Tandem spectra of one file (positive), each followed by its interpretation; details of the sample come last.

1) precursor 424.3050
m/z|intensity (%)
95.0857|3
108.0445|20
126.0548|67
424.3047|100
The ion is C24H42NO5+. Estimated probability 0.99. Elutes at 828 s.
Peak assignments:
95.0857 = C7H11+
108.0445 = C6H6NO+
126.0548 = C6H8NO2+
424.3047 = C24H42NO5+ (precursor)

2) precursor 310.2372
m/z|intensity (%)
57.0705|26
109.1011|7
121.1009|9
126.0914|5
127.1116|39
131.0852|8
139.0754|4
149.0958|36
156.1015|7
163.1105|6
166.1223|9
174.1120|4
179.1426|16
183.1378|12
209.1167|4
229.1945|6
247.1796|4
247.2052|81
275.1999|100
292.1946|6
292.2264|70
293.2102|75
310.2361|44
The ion is C18H32NO3+. Estimated probability 0.96. Elutes at 833 s.
Peak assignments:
57.0705 = C4H9+
109.1011 = C8H13+
121.1009 = C9H13+
126.0914 = C7H12NO+
127.1116 = C8H15O+
131.0852 = C10H11+
139.0754 = C8H11O2+
149.0958 = C10H13O+
156.1015 = C8H14NO2+
166.1223 = C10H16NO+
174.1120 = C8H16NO3+
179.1426 = C12H19O+
183.1378 = C11H19O2+
209.1167 = C12H17O3+
229.1945 = C17H25+
247.2052 = C17H27O+
275.1999 = C18H27O2+
292.2264 = C18H30NO2+
293.2102 = C18H29O3+
310.2361 = C18H32NO3+ (precursor)

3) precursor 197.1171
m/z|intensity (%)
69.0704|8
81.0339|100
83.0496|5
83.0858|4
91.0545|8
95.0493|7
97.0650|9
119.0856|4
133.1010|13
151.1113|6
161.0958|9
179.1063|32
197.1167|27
Likely formula C11H16O3 ([M+H]+, ion C11H17O3+). Estimated probability 0.96. Elutes at 834 s.
Peak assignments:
69.0704 = C5H9+
81.0339 = C5H5O+
83.0496 = C5H7O+
83.0858 = C6H11+
91.0545 = C7H7+
95.0493 = C6H7O+
97.0650 = C6H9O+
119.0856 = C9H11+
133.1010 = C10H13+
151.1113 = C10H15O+
161.0958 = C11H13O+
179.1063 = C11H15O2+
197.1167 = C11H17O3+ (precursor)
Structure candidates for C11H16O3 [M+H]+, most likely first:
0.15 7-(furan-2-yl)heptanoic acid, O=C(O)CCCCCCc1ccco1 (in silico)
0.85 something else

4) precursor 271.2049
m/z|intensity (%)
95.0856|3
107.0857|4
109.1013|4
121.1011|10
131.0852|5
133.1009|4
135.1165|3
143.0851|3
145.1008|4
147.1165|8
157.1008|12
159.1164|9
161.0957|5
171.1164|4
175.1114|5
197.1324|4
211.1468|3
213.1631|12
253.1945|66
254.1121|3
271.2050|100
The ion is C19H27O+. Class: Steroids and steroid derivatives. Estimated probability 1.00. Elutes at 843 s.
Peak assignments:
95.0856 = C7H11+
107.0857 = C8H11+
109.1013 = C8H13+
121.1011 = C9H13+
131.0852 = C10H11+
133.1009 = C10H13+
135.1165 = C10H15+
143.0851 = C11H11+
145.1008 = C11H13+
147.1165 = C11H15+
157.1008 = C12H13+
159.1164 = C12H15+
161.0957 = C11H13O+
171.1164 = C13H15+
175.1114 = C12H15O+
197.1324 = C15H17+
213.1631 = C16H21+
253.1945 = C19H25+
271.2050 = C19H27O+ (precursor)

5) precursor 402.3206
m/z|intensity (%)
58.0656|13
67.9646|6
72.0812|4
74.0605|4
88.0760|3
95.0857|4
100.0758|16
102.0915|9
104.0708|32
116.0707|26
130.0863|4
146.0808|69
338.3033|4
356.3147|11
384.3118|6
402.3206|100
The ion is C22H44NO5+. Estimated probability 0.98. Elutes at 844 s.
Peak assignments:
58.0656 = C3H8N+
72.0812 = C4H10N+
74.0605 = C3H8NO+
88.0760 = C4H10NO+
95.0857 = C7H11+
100.0758 = C5H10NO+
102.0915 = C5H12NO+
104.0708 = C4H10NO2+
116.0707 = C5H10NO2+
130.0863 = C6H12NO2+
146.0808 = C6H12NO3+
356.3147 = C21H42NO3+
402.3206 = C22H44NO5+ (precursor)

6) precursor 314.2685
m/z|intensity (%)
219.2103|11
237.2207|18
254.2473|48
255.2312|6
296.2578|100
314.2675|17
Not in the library, but it fragments like N-(10-hydroxy-10-methylundecyl)acetamide (CC(=O)NCCCCCCCCCC(C)(C)O) offset by +70.0419 = +C4H6O. Likely C18H35NO3, observed as [M+H]+. The link is tentative. Elutes at 850 s.
Peak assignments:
254.2473 = C16H32NO+
296.2578 = C18H34NO2+
314.2675 = C18H36NO3+ (precursor)

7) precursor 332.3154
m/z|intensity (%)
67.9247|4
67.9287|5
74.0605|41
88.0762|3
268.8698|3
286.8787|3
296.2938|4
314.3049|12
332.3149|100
Likely formula C19H41NO3 ([M+H]+, ion C19H42NO3+). Estimated probability 0.97. Elutes at 851 s.
Peak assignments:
74.0605 = C3H8NO+
88.0762 = C4H10NO+
296.2938 = C19H38NO+
314.3049 = C19H40NO2+
332.3149 = C19H42NO3+ (precursor)
Structure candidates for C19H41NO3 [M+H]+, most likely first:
0.16 2-(methylamino)octadecane-1,3,4-triol, CCCCCCCCCCCCCCC(O)C(O)C(CO)NC
0.84 something else

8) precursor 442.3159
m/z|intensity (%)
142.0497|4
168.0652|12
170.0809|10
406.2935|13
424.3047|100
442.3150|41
Tentative composition C24H44NO6+. Estimated probability 0.51. Elutes at 856 s.
Peak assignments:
142.0497 = C6H8NO3+
168.0652 = C8H10NO3+
170.0809 = C8H12NO3+
424.3047 = C24H42NO5+
442.3150 = C24H44NO6+ (precursor)

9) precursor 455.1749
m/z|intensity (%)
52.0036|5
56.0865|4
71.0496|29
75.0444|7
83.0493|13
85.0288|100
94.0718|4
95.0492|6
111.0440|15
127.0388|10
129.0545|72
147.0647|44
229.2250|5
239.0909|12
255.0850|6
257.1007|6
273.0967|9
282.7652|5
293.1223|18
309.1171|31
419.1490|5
The ion is C18H31O13+. Estimated probability 0.99. Elutes at 863 s.
Peak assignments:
71.0496 = C4H7O+
75.0444 = C3H7O2+
83.0493 = C5H7O+
85.0288 = C4H5O2+
95.0492 = C6H7O+
111.0440 = C6H7O2+
127.0388 = C6H7O3+
129.0545 = C6H9O3+
147.0647 = C6H11O4+
239.0909 = C12H15O5+
257.1007 = C12H17O6+
273.0967 = C12H17O7+
293.1223 = C12H21O8+
309.1171 = C12H21O9+

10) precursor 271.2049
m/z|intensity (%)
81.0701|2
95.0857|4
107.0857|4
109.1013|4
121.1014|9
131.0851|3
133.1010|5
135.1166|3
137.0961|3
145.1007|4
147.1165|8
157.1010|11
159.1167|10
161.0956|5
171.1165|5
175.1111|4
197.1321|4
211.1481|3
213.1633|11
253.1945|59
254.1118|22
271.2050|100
The ion is C19H27O+. Estimated probability 1.00. Elutes at 865 s.
Peak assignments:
81.0701 = C6H9+
95.0857 = C7H11+
107.0857 = C8H11+
109.1013 = C8H13+
121.1014 = C9H13+
131.0851 = C10H11+
133.1010 = C10H13+
135.1166 = C10H15+
137.0961 = C9H13O+
145.1007 = C11H13+
147.1165 = C11H15+
157.1010 = C12H13+
159.1167 = C12H15+
161.0956 = C11H13O+
171.1165 = C13H15+
175.1111 = C12H15O+
197.1321 = C15H17+
211.1481 = C16H19+
213.1633 = C16H21+
253.1945 = C19H25+
271.2050 = C19H27O+ (precursor)

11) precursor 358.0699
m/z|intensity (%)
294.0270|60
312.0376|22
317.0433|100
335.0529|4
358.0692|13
Unassigned. Elutes at 903 s.

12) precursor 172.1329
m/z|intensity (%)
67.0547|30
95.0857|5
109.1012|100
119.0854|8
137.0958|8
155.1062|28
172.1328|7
Likely formula C9H14O2 ([M+NH4]+, ion C9H18NO2+). Estimated probability 0.82. Elutes at 908 s.
Peak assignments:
67.0547 = C5H7+
95.0857 = C7H11+
109.1012 = C8H13+
119.0854 = C9H11+
137.0958 = C9H13O+
155.1062 = C9H15O2+
172.1328 = C9H18NO2+ (precursor)

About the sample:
Sample origin: Solanum swartzianum
MS platform: Q Exactive Plus
Preparation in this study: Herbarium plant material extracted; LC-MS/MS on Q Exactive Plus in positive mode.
Material: herbarium plant specimen
Method: positive mode, Q Exactive Plus
Project: RFA Herbarium Solanum samples 2018
